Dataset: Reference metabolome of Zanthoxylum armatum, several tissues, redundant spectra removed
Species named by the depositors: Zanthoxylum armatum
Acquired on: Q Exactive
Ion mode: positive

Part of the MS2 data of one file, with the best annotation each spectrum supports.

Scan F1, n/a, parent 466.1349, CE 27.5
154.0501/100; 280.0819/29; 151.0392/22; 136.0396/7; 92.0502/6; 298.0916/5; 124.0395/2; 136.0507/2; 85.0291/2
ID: Ion formula C21H24NO11+; adduct and structure open. Class: Tannins.
Peak assignments: 280.0819: C13H14NO6+; 154.0501: C7H8NO3+; 151.0392: C8H7O3+; 136.0396: C7H6NO2+; 92.0502: C6H6N+

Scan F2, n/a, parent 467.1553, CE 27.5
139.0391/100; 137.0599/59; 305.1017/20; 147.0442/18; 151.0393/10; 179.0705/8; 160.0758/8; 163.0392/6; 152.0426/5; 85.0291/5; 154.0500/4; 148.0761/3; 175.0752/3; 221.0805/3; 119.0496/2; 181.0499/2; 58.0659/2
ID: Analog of Catechin 3-O-glucose (OCC1OC(OC2Cc3c(O)cc(O)cc3OC2c2ccc(O)c(O)c2)C(O)C(O)C1O); mass difference +14.0157, +CH2. 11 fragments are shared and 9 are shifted. Likely C22H26O11, observed as [M+H]+. Probably one more CH2 (methylated form or homolog); the site is not known. The formula is firmer than the structure.
Peak assignments: 305.1017: C16H17O6+; 221.0805: C12H13O4+; 181.0499: C9H9O4+; 179.0705: C10H11O3+; 175.0752: C11H11O2+; 163.0392: C9H7O3+; 151.0393: C8H7O3+; 147.0442: C9H7O2+; 139.0391: C7H7O3+; 137.0599: C8H9O2+; 119.0496: C8H7O+; 85.0291: C4H5O2+

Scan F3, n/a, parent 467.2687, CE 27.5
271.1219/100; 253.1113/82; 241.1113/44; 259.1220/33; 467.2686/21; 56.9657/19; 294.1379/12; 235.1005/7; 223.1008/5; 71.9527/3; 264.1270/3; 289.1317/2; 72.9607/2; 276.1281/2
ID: No annotation.

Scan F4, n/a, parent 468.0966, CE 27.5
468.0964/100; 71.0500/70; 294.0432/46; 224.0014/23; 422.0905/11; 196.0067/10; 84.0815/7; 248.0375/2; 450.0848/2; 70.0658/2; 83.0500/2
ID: No annotation.

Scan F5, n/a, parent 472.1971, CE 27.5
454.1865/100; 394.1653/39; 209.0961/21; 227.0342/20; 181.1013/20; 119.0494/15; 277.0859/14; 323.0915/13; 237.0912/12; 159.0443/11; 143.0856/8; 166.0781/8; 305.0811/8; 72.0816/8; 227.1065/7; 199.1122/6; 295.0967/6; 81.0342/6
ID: Ion formula C25H30NO8+; adduct and structure open.
Peak assignments: 454.1865: C25H28NO7+ (loss of H2O); 394.1653: C23H24NO5+ (loss of C2H6O3); 323.0915: C19H15O5+; 295.0967: C18H15O4+; 277.0859: C18H13O3+; 237.0912: C16H13O2+; 227.1065: C15H15O2+; 227.0342: C13H7O4+; 209.0961: C15H13O+; 199.1122: C14H15O+; 181.1013: C14H13+; 159.0443: C10H7O2+; 143.0856: C11H11+; 119.0494: C8H7O+; 81.0342: C5H5O+; 72.0816: C4H10N+

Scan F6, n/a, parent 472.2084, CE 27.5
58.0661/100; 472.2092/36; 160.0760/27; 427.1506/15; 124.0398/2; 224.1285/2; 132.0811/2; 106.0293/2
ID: Unassigned.

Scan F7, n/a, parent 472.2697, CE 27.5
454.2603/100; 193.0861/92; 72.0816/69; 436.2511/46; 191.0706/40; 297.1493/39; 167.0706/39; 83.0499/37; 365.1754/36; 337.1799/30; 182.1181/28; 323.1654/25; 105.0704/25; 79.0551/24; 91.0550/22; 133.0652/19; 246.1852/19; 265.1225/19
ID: Ion formula C27H38NO6+; adduct and structure open.
Peak assignments: 454.2603: C27H36NO5+ (loss of H2O); 337.1799: C22H25O3+; 323.1654: C21H23O3+; 297.1493: C19H21O3+; 265.1225: C18H17O2+; 246.1852: C16H24NO+; 193.0861: C11H13O3+; 191.0706: C11H11O3+; 182.1181: C10H16NO2+; 167.0706: C9H11O3+; 133.0652: C9H9O+; 105.0704: C8H9+; 91.0550: C7H7+; 83.0499: C5H7O+; 79.0551: C6H7+; 72.0816: C4H10N+

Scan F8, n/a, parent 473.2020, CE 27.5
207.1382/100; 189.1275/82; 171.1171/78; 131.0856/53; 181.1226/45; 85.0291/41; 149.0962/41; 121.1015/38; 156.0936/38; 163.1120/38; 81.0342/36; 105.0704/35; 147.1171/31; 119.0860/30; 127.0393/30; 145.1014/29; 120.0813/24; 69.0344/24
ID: Formula only (level 4): C22H32O11, [M+H]+.
Peak assignments: 207.1382: C13H19O2+; 189.1275: C13H17O+; 181.1226: C11H17O2+; 171.1171: C13H15+; 163.1120: C11H15O+; 156.0936: C12H12+•; 149.0962: C10H13O+; 147.1171: C11H15+; 145.1014: C11H13+; 131.0856: C10H11+; 127.0393: C6H7O3+; 121.1015: C9H13+; 119.0860: C9H11+; 105.0704: C8H9+; 85.0291: C4H5O2+; 81.0342: C5H5O+; 69.0344: C4H5O+

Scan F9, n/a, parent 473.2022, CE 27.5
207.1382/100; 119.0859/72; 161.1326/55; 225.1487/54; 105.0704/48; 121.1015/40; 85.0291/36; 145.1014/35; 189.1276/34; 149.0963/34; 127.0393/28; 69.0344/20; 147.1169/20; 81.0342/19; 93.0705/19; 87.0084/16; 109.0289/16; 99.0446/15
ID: Best formula C22H32O11 as [M+H]+; not identified further.
Peak assignments: 225.1487: C13H21O3+; 207.1382: C13H19O2+; 189.1276: C13H17O+; 161.1326: C12H17+; 149.0963: C10H13O+; 147.1169: C11H15+; 145.1014: C11H13+; 127.0393: C6H7O3+; 121.1015: C9H13+; 119.0859: C9H11+; 109.0289: C6H5O2+; 105.0704: C8H9+; 99.0446: C5H7O2+; 93.0705: C7H9+; 87.0084: C3H3O3+; 85.0291: C4H5O2+; 81.0342: C5H5O+; 69.0344: C4H5O+

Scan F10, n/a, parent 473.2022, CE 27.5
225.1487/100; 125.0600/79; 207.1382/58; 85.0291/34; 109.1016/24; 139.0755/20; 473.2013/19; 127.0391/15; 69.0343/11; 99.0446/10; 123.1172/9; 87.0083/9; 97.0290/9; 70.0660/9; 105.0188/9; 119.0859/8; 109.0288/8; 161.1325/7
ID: Tentative composition C22H33O11+.
Peak assignments: 473.2013: C22H33O11+ precursor; 225.1487: C13H21O3+; 207.1382: C13H19O2+; 161.1325: C12H17+; 139.0755: C8H11O2+; 127.0391: C6H7O3+; 125.0600: C7H9O2+; 123.1172: C9H15+; 119.0859: C9H11+; 109.1016: C8H13+; 109.0288: C6H5O2+; 105.0188: C3H5O4+; 99.0446: C5H7O2+; 97.0290: C5H5O2+; 87.0083: C3H3O3+; 85.0291: C4H5O2+; 69.0343: C4H5O+

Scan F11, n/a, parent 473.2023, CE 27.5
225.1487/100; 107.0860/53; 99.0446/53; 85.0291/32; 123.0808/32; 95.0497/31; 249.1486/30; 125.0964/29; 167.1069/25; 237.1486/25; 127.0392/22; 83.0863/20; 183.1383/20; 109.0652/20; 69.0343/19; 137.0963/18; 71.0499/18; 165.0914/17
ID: Ion C22H33O11+, likely [M+H]+ of C22H32O11; structure open.
Peak assignments: 249.1486: C15H21O3+; 237.1486: C14H21O3+; 225.1487: C13H21O3+; 183.1383: C11H19O2+; 167.1069: C10H15O2+; 165.0914: C10H13O2+; 137.0963: C9H13O+; 127.0392: C6H7O3+; 125.0964: C8H13O+; 123.0808: C8H11O+; 109.0652: C7H9O+; 107.0860: C8H11+; 99.0446: C5H7O2+; 95.0497: C6H7O+; 85.0291: C4H5O2+; 83.0863: C6H11+; 71.0499: C4H7O+; 69.0343: C4H5O+

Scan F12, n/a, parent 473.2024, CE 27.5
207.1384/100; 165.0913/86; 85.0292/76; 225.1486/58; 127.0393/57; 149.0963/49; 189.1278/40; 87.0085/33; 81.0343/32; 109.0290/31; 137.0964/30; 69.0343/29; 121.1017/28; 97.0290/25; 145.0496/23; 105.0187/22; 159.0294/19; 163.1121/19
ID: Ion formula C22H33O11+; adduct and structure open.
Peak assignments: 225.1486: C13H21O3+; 207.1384: C13H19O2+; 189.1278: C13H17O+; 165.0913: C10H13O2+; 163.1121: C11H15O+; 159.0294: C6H7O5+; 149.0963: C10H13O+; 145.0496: C6H9O4+; 137.0964: C9H13O+; 127.0393: C6H7O3+; 121.1017: C9H13+; 109.0290: C6H5O2+; 105.0187: C3H5O4+; 97.0290: C5H5O2+; 87.0085: C3H3O3+; 85.0292: C4H5O2+; 81.0343: C5H5O+; 69.0343: C4H5O+

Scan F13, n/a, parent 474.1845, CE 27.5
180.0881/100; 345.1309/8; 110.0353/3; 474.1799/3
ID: Not annotated.

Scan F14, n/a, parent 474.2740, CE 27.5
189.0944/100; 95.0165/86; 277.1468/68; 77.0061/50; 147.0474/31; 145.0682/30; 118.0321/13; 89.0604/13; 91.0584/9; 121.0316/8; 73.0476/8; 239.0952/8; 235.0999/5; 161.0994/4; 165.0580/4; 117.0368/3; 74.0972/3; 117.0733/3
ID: Unknown.

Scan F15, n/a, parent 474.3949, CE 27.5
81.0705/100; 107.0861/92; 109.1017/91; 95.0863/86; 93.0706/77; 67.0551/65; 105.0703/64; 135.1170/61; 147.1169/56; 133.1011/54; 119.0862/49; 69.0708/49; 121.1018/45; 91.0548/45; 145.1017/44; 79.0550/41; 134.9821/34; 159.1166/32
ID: Ion C30H52NO3+, likely [M+NH4]+ of C30H48O3; structure open. Class: Prenol lipids.
Peak assignments: 159.1166: C12H15+; 147.1169: C11H15+; 145.1017: C11H13+; 135.1170: C10H15+; 133.1011: C10H13+; 121.1018: C9H13+; 119.0862: C9H11+; 109.1017: C8H13+; 107.0861: C8H11+; 105.0703: C8H9+; 95.0863: C7H11+; 93.0706: C7H9+; 91.0548: C7H7+; 81.0705: C6H9+; 79.0550: C6H7+; 69.0708: C5H9+; 67.0551: C5H7+

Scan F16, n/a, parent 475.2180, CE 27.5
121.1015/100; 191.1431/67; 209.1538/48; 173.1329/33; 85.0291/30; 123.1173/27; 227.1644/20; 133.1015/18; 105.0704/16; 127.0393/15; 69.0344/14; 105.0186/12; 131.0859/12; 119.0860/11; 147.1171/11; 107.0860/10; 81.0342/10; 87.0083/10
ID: Ion C22H35O11+, likely [M+H]+ of C22H34O11; structure open.
Peak assignments: 227.1644: C13H23O3+; 209.1538: C13H21O2+; 191.1431: C13H19O+; 173.1329: C13H17+; 147.1171: C11H15+; 133.1015: C10H13+; 131.0859: C10H11+; 127.0393: C6H7O3+; 123.1173: C9H15+; 121.1015: C9H13+; 119.0860: C9H11+; 107.0860: C8H11+; 105.0704: C8H9+; 105.0186: C3H5O4+; 87.0083: C3H3O3+; 85.0291: C4H5O2+; 81.0342: C5H5O+; 69.0344: C4H5O+

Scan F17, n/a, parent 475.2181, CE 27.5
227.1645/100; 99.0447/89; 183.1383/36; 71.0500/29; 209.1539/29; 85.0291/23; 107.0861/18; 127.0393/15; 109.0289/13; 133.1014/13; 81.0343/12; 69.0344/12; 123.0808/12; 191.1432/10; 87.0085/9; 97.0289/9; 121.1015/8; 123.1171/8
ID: Ion formula C22H35O11+; adduct and structure open.
Peak assignments: 227.1645: C13H23O3+; 209.1539: C13H21O2+; 191.1432: C13H19O+; 183.1383: C11H19O2+; 133.1014: C10H13+; 127.0393: C6H7O3+; 123.1171: C9H15+; 123.0808: C8H11O+; 121.1015: C9H13+; 109.0289: C6H5O2+; 107.0861: C8H11+; 99.0447: C5H7O2+; 97.0289: C5H5O2+; 87.0085: C3H3O3+; 85.0291: C4H5O2+; 81.0343: C5H5O+; 71.0500: C4H7O+; 69.0344: C4H5O+

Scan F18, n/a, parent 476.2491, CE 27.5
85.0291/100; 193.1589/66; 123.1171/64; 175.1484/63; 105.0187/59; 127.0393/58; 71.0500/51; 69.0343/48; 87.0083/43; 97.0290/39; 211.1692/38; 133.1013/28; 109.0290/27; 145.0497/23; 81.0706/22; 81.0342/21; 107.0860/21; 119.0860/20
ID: Ion C22H38NO10+, likely [M+NH4]+ of C22H34O10; structure open.
Peak assignments: 211.1692: C13H23O2+; 193.1589: C13H21O+; 175.1484: C13H19+; 145.0497: C6H9O4+; 133.1013: C10H13+; 127.0393: C6H7O3+; 123.1171: C9H15+; 119.0860: C9H11+; 109.0290: C6H5O2+; 107.0860: C8H11+; 105.0187: C3H5O4+; 97.0290: C5H5O2+; 87.0083: C3H3O3+; 85.0291: C4H5O2+; 81.0706: C6H9+; 81.0342: C5H5O+; 71.0500: C4H7O+; 69.0343: C4H5O+

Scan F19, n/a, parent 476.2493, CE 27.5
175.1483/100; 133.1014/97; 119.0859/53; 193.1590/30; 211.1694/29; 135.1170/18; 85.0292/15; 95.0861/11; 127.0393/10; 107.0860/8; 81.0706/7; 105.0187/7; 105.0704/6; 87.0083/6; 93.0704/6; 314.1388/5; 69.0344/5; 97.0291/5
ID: Ion C22H38NO10+, likely [M+NH4]+ of C22H34O10; structure open. Class: Prenol lipids.
Peak assignments: 211.1694: C13H23O2+; 193.1590: C13H21O+; 175.1483: C13H19+; 135.1170: C10H15+; 133.1014: C10H13+; 127.0393: C6H7O3+; 119.0859: C9H11+; 107.0860: C8H11+; 105.0704: C8H9+; 105.0187: C3H5O4+; 97.0291: C5H5O2+; 95.0861: C7H11+; 93.0704: C7H9+; 87.0083: C3H3O3+; 85.0292: C4H5O2+; 81.0706: C6H9+; 69.0344: C4H5O+

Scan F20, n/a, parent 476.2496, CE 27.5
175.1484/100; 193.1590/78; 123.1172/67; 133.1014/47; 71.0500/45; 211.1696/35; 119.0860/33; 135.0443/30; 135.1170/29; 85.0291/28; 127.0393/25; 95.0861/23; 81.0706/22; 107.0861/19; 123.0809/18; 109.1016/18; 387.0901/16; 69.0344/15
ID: Ion C22H38NO10+, likely [M+NH4]+ of C22H34O10; structure open.
Peak assignments: 211.1696: C13H23O2+; 193.1590: C13H21O+; 175.1484: C13H19+; 135.1170: C10H15+; 135.0443: C8H7O2+; 133.1014: C10H13+; 127.0393: C6H7O3+; 123.1172: C9H15+; 123.0809: C8H11O+; 119.0860: C9H11+; 109.1016: C8H13+; 107.0861: C8H11+; 95.0861: C7H11+; 85.0291: C4H5O2+; 81.0706: C6H9+; 71.0500: C4H7O+; 69.0344: C4H5O+

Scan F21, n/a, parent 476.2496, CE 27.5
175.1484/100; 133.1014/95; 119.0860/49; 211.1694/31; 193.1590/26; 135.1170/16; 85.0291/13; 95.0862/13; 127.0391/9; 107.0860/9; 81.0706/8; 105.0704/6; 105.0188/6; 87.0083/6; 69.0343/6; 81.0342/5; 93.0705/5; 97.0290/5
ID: Ion C22H38NO10+, likely [M+NH4]+ of C22H34O10; structure open. Class: Prenol lipids.
Peak assignments: 211.1694: C13H23O2+; 193.1590: C13H21O+; 175.1484: C13H19+; 135.1170: C10H15+; 133.1014: C10H13+; 127.0391: C6H7O3+; 119.0860: C9H11+; 107.0860: C8H11+; 105.0704: C8H9+; 105.0188: C3H5O4+; 97.0290: C5H5O2+; 95.0862: C7H11+; 93.0705: C7H9+; 87.0083: C3H3O3+; 85.0291: C4H5O2+; 81.0706: C6H9+; 81.0342: C5H5O+; 69.0343: C4H5O+

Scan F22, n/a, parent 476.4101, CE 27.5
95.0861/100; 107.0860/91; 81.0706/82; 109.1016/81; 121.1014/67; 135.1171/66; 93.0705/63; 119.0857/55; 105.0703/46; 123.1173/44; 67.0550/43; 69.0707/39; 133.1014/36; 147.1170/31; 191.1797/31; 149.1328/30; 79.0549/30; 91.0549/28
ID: Ion C30H54NO3+, likely [M+NH4]+ of C30H50O3; structure open. Class: Prenol lipids.
Peak assignments: 191.1797: C14H23+; 149.1328: C11H17+; 147.1170: C11H15+; 135.1171: C10H15+; 133.1014: C10H13+; 123.1173: C9H15+; 121.1014: C9H13+; 119.0857: C9H11+; 109.1016: C8H13+; 107.0860: C8H11+; 105.0703: C8H9+; 95.0861: C7H11+; 93.0705: C7H9+; 91.0549: C7H7+; 81.0706: C6H9+; 79.0549: C6H7+; 69.0707: C5H9+; 67.0550: C5H7+

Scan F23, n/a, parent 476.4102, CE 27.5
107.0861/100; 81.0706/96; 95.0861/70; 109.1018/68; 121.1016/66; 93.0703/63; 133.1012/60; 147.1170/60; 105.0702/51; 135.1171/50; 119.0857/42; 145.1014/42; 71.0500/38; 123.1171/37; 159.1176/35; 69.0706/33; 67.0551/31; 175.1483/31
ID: Ion C30H54NO3+, likely [M+NH4]+ of C30H50O3; structure open.
Peak assignments: 175.1483: C13H19+; 159.1176: C12H15+; 147.1170: C11H15+; 145.1014: C11H13+; 135.1171: C10H15+; 133.1012: C10H13+; 123.1171: C9H15+; 121.1016: C9H13+; 119.0857: C9H11+; 109.1018: C8H13+; 107.0861: C8H11+; 105.0702: C8H9+; 95.0861: C7H11+; 93.0703: C7H9+; 81.0706: C6H9+; 71.0500: C4H7O+; 69.0706: C5H9+; 67.0551: C5H7+

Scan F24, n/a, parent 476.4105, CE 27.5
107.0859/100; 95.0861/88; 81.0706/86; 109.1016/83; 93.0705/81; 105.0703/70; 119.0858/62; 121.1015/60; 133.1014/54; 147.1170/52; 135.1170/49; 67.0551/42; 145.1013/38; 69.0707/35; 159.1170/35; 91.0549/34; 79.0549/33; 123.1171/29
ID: Ion C30H54NO3+, likely [M+NH4]+ of C30H50O3; structure open. Class: Prenol lipids.
Peak assignments: 159.1170: C12H15+; 147.1170: C11H15+; 145.1013: C11H13+; 135.1170: C10H15+; 133.1014: C10H13+; 123.1171: C9H15+; 121.1015: C9H13+; 119.0858: C9H11+; 109.1016: C8H13+; 107.0859: C8H11+; 105.0703: C8H9+; 95.0861: C7H11+; 93.0705: C7H9+; 91.0549: C7H7+; 81.0706: C6H9+; 79.0549: C6H7+; 69.0707: C5H9+; 67.0551: C5H7+

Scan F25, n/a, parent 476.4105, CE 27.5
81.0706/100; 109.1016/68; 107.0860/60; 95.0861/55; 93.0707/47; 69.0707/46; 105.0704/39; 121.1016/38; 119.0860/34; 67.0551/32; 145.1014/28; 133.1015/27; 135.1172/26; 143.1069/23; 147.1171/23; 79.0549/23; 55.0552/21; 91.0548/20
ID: Ion C30H54NO3+, likely [M+NH4]+ of C30H50O3; structure open. Class: Prenol lipids.
Peak assignments: 147.1171: C11H15+; 145.1014: C11H13+; 143.1069: C8H15O2+; 135.1172: C10H15+; 133.1015: C10H13+; 121.1016: C9H13+; 119.0860: C9H11+; 109.1016: C8H13+; 107.0860: C8H11+; 105.0704: C8H9+; 95.0861: C7H11+; 93.0707: C7H9+; 91.0548: C7H7+; 81.0706: C6H9+; 79.0549: C6H7+; 69.0707: C5H9+; 67.0551: C5H7+; 55.0552: C4H7+

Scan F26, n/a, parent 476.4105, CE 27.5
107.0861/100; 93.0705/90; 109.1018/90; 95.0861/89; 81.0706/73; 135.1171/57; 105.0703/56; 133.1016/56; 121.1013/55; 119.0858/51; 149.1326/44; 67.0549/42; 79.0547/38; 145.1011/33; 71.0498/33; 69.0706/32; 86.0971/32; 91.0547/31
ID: Ion formula C30H54NO3+; adduct and structure open. Class: Prenol lipids.
Peak assignments: 149.1326: C11H17+; 145.1011: C11H13+; 135.1171: C10H15+; 133.1016: C10H13+; 121.1013: C9H13+; 119.0858: C9H11+; 109.1018: C8H13+; 107.0861: C8H11+; 105.0703: C8H9+; 95.0861: C7H11+; 93.0705: C7H9+; 91.0547: C7H7+; 81.0706: C6H9+; 79.0547: C6H7+; 71.0498: C4H7O+; 69.0706: C5H9+; 67.0549: C5H7+

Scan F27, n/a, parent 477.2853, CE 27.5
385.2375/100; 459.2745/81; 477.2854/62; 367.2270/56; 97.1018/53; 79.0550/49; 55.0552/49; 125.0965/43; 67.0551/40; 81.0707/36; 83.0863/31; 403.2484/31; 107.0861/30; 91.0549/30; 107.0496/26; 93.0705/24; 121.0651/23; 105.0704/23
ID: Ion formula C27H41O7+; adduct and structure open.
Peak assignments: 477.2854: C27H41O7+ precursor; 459.2745: C27H39O6+ (loss of H2O); 403.2484: C24H35O5+ (loss of C3H6O2); 385.2375: C24H33O4+ (loss of C3H8O3); 367.2270: C24H31O3+; 125.0965: C8H13O+; 121.0651: C8H9O+; 107.0861: C8H11+; 107.0496: C7H7O+; 105.0704: C8H9+; 97.1018: C7H13+; 93.0705: C7H9+; 91.0549: C7H7+; 83.0863: C6H11+; 81.0707: C6H9+; 79.0550: C6H7+; 67.0551: C5H7+; 55.0552: C4H7+

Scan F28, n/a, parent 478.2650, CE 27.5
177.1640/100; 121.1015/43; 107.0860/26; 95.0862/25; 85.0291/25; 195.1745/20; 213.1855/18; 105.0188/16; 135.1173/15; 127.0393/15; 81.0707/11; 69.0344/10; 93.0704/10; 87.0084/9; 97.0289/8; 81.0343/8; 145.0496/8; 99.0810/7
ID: Ion C22H40NO10+, likely [M+NH4]+ of C22H36O10; structure open.
Peak assignments: 213.1855: C13H25O2+; 195.1745: C13H23O+; 177.1640: C13H21+; 145.0496: C6H9O4+; 135.1173: C10H15+; 127.0393: C6H7O3+; 121.1015: C9H13+; 107.0860: C8H11+; 105.0188: C3H5O4+; 99.0810: C6H11O+; 97.0289: C5H5O2+; 95.0862: C7H11+; 93.0704: C7H9+; 87.0084: C3H3O3+; 85.0291: C4H5O2+; 81.0707: C6H9+; 81.0343: C5H5O+; 69.0344: C4H5O+

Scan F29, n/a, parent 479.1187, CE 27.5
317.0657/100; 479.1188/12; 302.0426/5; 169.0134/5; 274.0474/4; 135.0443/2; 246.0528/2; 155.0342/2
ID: Ion formula C22H23O12+; adduct and structure open. Class: Flavonoids.
Peak assignments: 479.1188: C22H23O12+ precursor; 317.0657: C16H13O7+; 169.0134: C7H5O5+
